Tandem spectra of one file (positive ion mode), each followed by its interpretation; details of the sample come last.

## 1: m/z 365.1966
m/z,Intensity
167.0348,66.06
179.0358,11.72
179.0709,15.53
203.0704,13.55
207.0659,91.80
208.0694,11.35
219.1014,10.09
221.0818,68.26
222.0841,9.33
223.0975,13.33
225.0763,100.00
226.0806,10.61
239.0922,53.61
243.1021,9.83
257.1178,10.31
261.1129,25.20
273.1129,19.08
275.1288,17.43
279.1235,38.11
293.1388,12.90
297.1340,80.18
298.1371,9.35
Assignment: Ion C20H29O6+, likely [M+H]+ of C20H28O6; structure open. Elutes at 373 s.
Ranked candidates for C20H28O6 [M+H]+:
- CC(C)=CCC1(O)C(=O)C(C(=O)C(C)C)=C(O)C2=C1OC(C(C)(C)O)C2: 18%
- CC(C)=CCC1(O)C(=O)C(C(=O)C(C)C)=C(O)C2=C1OC(C)(C)C(O)C2: 8%
- not listed: 74%
Assigned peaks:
- 167.0348 = C8H7O4+
- 179.0358 = C9H7O4+
- 179.0709 = C10H11O3+
- 203.0704 = C12H11O3+
- 207.0659 = C11H11O4+
- 221.0818 = C12H13O4+
- 223.0975 = C12H15O4+
- 225.0763 = C11H13O5+
- 239.0922 = C12H15O5+
- 261.1129 = C15H17O4+
- 275.1288 = C16H19O4+ loss of C4H10O2
- 279.1235 = C15H19O5+ loss of C5H10O
- 293.1388 = C16H21O5+ loss of C4H8O
- 297.1340 = C15H21O6+ loss of C5H8

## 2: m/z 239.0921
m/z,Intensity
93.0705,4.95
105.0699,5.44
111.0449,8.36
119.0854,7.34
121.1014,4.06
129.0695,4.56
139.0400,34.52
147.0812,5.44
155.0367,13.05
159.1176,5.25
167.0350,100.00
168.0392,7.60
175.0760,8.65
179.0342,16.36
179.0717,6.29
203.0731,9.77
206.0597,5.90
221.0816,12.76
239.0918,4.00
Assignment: The ion is C12H15O5+. Elutes at 374 s.
Assigned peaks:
- 93.0705 = C7H9+
- 105.0699 = C8H9+
- 111.0449 = C6H7O2+
- 119.0854 = C9H11+
- 121.1014 = C9H13+
- 129.0695 = C10H9+
- 139.0400 = C7H7O3+
- 147.0812 = C10H11O+ loss of C2H4O4
- 167.0350 = C8H7O4+ loss of C4H8O
- 175.0760 = C11H11O2+ loss of CH2O2 + H2O
- 179.0342 = C9H7O4+ loss of C3H8O
- 179.0717 = C10H11O3+ loss of C2H4O2
- 221.0816 = C12H13O4+ loss of H2O
- 239.0918 = precursor

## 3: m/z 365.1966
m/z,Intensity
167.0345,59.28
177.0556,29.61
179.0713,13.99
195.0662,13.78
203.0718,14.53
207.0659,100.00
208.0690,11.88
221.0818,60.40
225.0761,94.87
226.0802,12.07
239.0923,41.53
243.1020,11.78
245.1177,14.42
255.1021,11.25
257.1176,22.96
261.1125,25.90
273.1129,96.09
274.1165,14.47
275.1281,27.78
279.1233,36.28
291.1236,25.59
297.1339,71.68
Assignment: Ion C20H29O6+, likely [M+H]+ of C20H28O6; structure open. Elutes at 374 s.
Ranked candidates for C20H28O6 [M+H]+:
- CC(C)=CCC1(O)C(=O)C(C(=O)C(C)C)=C(O)C2=C1OC(C(C)(C)O)C2: 18%
- CC(C)=CCC1(O)C(=O)C(C(=O)C(C)C)=C(O)C2=C1OC(C)(C)C(O)C2: 8%
- not listed: 74%
Assigned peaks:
- 167.0345 = C8H7O4+
- 177.0556 = C10H9O3+
- 179.0713 = C10H11O3+
- 195.0662 = C10H11O4+
- 203.0718 = C12H11O3+
- 207.0659 = C11H11O4+
- 221.0818 = C12H13O4+
- 225.0761 = C11H13O5+
- 239.0923 = C12H15O5+
- 245.1177 = C15H17O3+
- 261.1125 = C15H17O4+
- 275.1281 = C16H19O4+ loss of C4H10O2
- 279.1233 = C15H19O5+ loss of C5H10O
- 291.1236 = C16H19O5+ loss of C4H10O
- 297.1339 = C15H21O6+ loss of C5H8

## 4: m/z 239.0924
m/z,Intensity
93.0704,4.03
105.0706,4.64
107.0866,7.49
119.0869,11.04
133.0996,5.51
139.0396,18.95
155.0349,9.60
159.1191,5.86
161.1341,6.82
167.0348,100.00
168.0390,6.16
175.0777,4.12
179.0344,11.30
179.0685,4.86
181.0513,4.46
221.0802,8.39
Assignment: The ion is C12H15O5+. Elutes at 375 s.
Assigned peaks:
- 93.0704 = C7H9+
- 105.0706 = C8H9+
- 107.0866 = C8H11+
- 119.0869 = C9H11+
- 139.0396 = C7H7O3+
- 155.0349 = C7H7O4+ loss of C5H8O
- 167.0348 = C8H7O4+ loss of C4H8O
- 179.0344 = C9H7O4+ loss of C3H8O
- 181.0513 = C9H9O4+ loss of C3H6O

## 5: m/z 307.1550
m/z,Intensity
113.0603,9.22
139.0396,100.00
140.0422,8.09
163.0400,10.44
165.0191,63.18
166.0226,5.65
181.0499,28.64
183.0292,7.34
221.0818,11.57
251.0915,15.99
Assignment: Ion C17H23O5+, likely [M+H]+ of C17H22O5; structure open. Elutes at 378 s.
Assigned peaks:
- 113.0603 = C6H9O2+
- 139.0396 = C7H7O3+
- 163.0400 = C9H7O3+
- 165.0191 = C8H5O4+
- 181.0499 = C9H9O4+
- 183.0292 = C8H7O5+
- 221.0818 = C12H13O4+ loss of C5H10O
- 251.0915 = C13H15O5+ loss of C4H8

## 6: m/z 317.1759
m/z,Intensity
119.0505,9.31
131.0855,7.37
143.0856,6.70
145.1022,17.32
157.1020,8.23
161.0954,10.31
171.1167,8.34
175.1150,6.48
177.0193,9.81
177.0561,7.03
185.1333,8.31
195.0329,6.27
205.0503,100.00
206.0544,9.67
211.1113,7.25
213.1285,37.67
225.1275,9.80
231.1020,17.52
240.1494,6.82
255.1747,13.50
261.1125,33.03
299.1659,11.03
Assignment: The ion is C19H25O4+. Elutes at 378 s.
Assigned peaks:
- 119.0505 = C8H7O+
- 131.0855 = C10H11+
- 143.0856 = C11H11+
- 145.1022 = C11H13+
- 157.1020 = C12H13+
- 171.1167 = C13H15+
- 177.0193 = C9H5O4+
- 177.0561 = C10H9O3+
- 185.1333 = C14H17+
- 205.0503 = C11H9O4+
- 213.1285 = C15H17O+
- 225.1275 = C16H17O+ loss of C3H8O3
- 231.1020 = C14H15O3+ loss of C5H10O
- 255.1747 = C18H23O+ loss of CH2O3
- 261.1125 = C15H17O4+ loss of C4H8
- 299.1659 = C19H23O3+ loss of H2O

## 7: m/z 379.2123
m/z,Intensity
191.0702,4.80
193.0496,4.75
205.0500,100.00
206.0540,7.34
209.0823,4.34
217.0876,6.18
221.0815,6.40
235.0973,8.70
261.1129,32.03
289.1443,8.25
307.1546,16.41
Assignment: Tentative composition C21H31O6+. Elutes at 378 s.
Ranked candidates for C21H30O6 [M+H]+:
- CC(C)=CCC1=C2OC(C(C)(C)O)CC2(O)C(=O)C(C(=O)CC(C)C)=C1O: 5%
- CC(C)=CCC1(O)C(=O)C(C(=O)CC(C)C)=C(O)C2=C1OC(C(C)(C)O)C2: 4%
- CCC(C)C(=O)C1=C(O)C(O)(CC=C(C)C)C(O)(C(=O)CC=C(C)C)C1=O: 4%
- not listed: 87%
Assigned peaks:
- 191.0702 = C11H11O3+
- 193.0496 = C10H9O4+
- 205.0500 = C11H9O4+
- 209.0823 = C11H13O4+
- 217.0876 = C13H13O3+
- 221.0815 = C12H13O4+
- 235.0973 = C13H15O4+
- 261.1129 = C15H17O4+
- 289.1443 = C17H21O4+ loss of C4H10O2
- 307.1546 = C17H23O5+ loss of C4H8O

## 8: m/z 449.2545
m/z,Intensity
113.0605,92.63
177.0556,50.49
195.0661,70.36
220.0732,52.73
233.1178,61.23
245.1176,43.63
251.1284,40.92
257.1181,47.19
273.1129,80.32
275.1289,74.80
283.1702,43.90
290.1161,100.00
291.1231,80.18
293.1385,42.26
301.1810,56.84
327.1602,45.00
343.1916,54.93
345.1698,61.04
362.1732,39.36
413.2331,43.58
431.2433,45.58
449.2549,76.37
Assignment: Ion C25H37O7+, likely [M+H]+ of C25H36O7; structure open. Elutes at 381 s.
Assigned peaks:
- 113.0605 = C6H9O2+
- 177.0556 = C10H9O3+
- 195.0661 = C10H11O4+
- 220.0732 = C12H12O4+•
- 233.1178 = C14H17O3+
- 245.1176 = C15H17O3+
- 251.1284 = C14H19O4+
- 257.1181 = C16H17O3+
- 273.1129 = C16H17O4+
- 275.1289 = C16H19O4+
- 283.1702 = C19H23O2+
- 290.1161 = C16H18O5+•
- 291.1231 = C16H19O5+
- 293.1385 = C16H21O5+
- 301.1810 = C19H25O3+
- 343.1916 = C21H27O4+
- 345.1698 = C20H25O5+
- 362.1732 = C20H26O6+•
- 413.2331 = C25H33O5+ loss of 2 H2O
- 431.2433 = C25H35O6+ loss of H2O
- 449.2549 = precursor

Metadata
Source given for the study: food fermentation metagenome
MS platform: maXis
Preparation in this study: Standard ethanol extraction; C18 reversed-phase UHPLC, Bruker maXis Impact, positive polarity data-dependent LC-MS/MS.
Method: maXis Impact, C18 RP-UHPLC, positive mode LC-MS/MS
Dose: 10 uL injection
Food description: Styrian Golding hops pellet
Material: Grain_mixtures_zoo_foods_other_plant
Extract: ethanol
Title: GFOP - Food - Plate4 fermented
Accession: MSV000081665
